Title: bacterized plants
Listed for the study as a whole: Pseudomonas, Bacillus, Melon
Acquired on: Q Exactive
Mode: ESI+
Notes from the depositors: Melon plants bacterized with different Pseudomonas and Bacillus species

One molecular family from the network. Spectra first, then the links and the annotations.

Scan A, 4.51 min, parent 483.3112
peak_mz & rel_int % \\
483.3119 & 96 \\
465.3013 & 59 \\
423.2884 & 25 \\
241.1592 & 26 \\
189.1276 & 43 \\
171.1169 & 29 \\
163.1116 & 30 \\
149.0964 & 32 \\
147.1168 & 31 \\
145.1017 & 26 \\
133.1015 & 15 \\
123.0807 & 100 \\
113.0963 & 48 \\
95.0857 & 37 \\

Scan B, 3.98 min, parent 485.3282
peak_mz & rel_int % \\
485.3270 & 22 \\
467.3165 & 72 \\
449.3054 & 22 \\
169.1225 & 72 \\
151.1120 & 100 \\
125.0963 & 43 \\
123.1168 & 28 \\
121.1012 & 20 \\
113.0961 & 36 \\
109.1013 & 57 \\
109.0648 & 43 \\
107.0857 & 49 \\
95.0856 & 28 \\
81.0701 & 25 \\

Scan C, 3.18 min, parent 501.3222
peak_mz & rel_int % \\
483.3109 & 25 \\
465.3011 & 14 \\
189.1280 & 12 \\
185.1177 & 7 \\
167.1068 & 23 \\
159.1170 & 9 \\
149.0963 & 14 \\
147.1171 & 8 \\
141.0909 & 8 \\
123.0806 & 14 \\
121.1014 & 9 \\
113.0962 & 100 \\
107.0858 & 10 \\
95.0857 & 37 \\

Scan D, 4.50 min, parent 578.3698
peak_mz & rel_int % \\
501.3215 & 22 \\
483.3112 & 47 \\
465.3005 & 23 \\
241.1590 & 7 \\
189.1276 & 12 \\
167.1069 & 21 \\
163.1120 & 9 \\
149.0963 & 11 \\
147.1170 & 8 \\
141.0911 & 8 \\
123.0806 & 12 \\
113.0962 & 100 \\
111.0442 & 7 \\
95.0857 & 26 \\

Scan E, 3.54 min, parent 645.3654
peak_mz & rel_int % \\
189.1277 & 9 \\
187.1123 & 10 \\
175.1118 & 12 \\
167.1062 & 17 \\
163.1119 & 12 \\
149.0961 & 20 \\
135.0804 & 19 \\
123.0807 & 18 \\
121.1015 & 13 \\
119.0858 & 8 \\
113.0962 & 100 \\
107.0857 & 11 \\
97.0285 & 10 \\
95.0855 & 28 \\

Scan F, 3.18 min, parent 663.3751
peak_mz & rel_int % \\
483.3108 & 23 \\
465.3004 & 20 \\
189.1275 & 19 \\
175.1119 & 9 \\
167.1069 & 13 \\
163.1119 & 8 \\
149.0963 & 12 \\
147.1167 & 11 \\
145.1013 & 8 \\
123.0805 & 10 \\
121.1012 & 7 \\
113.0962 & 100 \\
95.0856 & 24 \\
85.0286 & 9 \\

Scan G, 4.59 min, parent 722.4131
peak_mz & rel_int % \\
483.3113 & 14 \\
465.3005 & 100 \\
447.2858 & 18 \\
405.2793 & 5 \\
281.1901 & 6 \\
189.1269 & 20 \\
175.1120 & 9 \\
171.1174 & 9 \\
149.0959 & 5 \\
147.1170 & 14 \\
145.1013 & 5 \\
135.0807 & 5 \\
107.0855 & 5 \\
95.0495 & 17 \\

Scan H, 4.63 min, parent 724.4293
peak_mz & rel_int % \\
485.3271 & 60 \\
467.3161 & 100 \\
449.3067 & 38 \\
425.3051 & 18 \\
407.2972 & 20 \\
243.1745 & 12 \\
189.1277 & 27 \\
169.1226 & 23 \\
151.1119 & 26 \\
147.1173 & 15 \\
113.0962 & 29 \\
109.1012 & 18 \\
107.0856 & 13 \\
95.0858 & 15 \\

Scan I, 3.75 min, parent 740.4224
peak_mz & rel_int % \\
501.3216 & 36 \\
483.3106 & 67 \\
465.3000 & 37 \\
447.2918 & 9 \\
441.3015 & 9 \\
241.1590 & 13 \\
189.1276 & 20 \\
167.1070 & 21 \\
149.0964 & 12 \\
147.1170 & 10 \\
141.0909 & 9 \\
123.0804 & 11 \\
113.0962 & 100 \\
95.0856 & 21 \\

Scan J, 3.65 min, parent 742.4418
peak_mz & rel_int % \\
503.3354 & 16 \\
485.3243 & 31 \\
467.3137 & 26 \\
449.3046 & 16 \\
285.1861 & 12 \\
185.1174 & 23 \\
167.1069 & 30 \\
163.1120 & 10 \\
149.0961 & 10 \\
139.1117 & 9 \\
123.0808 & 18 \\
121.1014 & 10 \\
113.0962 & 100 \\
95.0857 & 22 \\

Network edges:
I = D +C6H10O5 (162.0527)
D = C +C2H7NO2 (77.0475)
I = F +C2H7NO2 (77.0473)
I = H +O (15.9931)
J = I +H2 (2.0194)
E = C +C6H8O4 (144.0432)
C = A +H2O (18.0110)
H = B +C8H17NO7 (239.1011)
H = G +H2 (2.0162)

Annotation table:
D: Neutral formula C32H48O8 ([M+NH4]+); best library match Dihydrocucurbitacin b, SMILES CC(=O)OC(C)(C)CCC(=O)C(C)(O)C1C(O)CC2(C)C3CC=C4C(CC(O)C(=O)C4(C)C)C3(C)C(=O)CC12C. (Steroids and steroid derivatives)
I: Ion C38H62NO13+, likely [M+NH4]+ of C38H58O13; structure open. Likely class: Steroids and steroid derivatives. Confidence 0.99.
C: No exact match. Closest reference: Cucurbitacin IIb, CC(C)(O)CCC(=O)C(C)(O)C1C(O)CC2(C)C3CC=C4C(CC(O)C(O)C4(C)C)C3(C)C(=O)CC12C ([M+H-H2O]+ 503.3367), shifted by -2.0157 (-H2). That gives C30H45O6+. The link is tentative.
F: Ion formula C36H55O11+; adduct and structure open. Likely class: Steroids and steroid derivatives.
H: Ion C38H62NO12+, likely [M+NH4]+ of C38H58O12; structure open. Likely class: Steroids and steroid derivatives.
J: Peaks explained: 185.1174 C10H17O3+, 167.1069 C10H15O2+, 113.0962 C7H13O+, 95.0857 C7H11+. Level 3: related to the [M+NH4]+ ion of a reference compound, CC(=O)OC1CC2(C)C3CC=C4C(CC(OC5OC(CO)C(O)C(O)C5O)C(O)C4(C)C)C3(C)CCC2(C)C1C(C)(O)C(=O)CCC(C)(C)O, with +O -H2 (+13.9793 Da). Ion C38H64NO13+, neutral C38H60O13. The formula is firmer than the structure.
E: Ion formula C36H53O10+; adduct and structure open. Likely class: Steroids and steroid derivatives. Confidence 0.96.
A: Main product ions: 465.3013 C30H41O4+, 123.0807 C8H11O+. Ion formula C30H43O5+; adduct and structure open. Likely class: Steroids and steroid derivatives. Confidence 1.00.
B: Ion formula C30H45O5+; adduct and structure open. Likely class: Steroids and steroid derivatives. Confidence 1.00.
G: Ion C38H60NO12+, likely [M+NH4]+ of C38H56O12; structure open. Likely class: Steroids and steroid derivatives. Confidence 0.98.
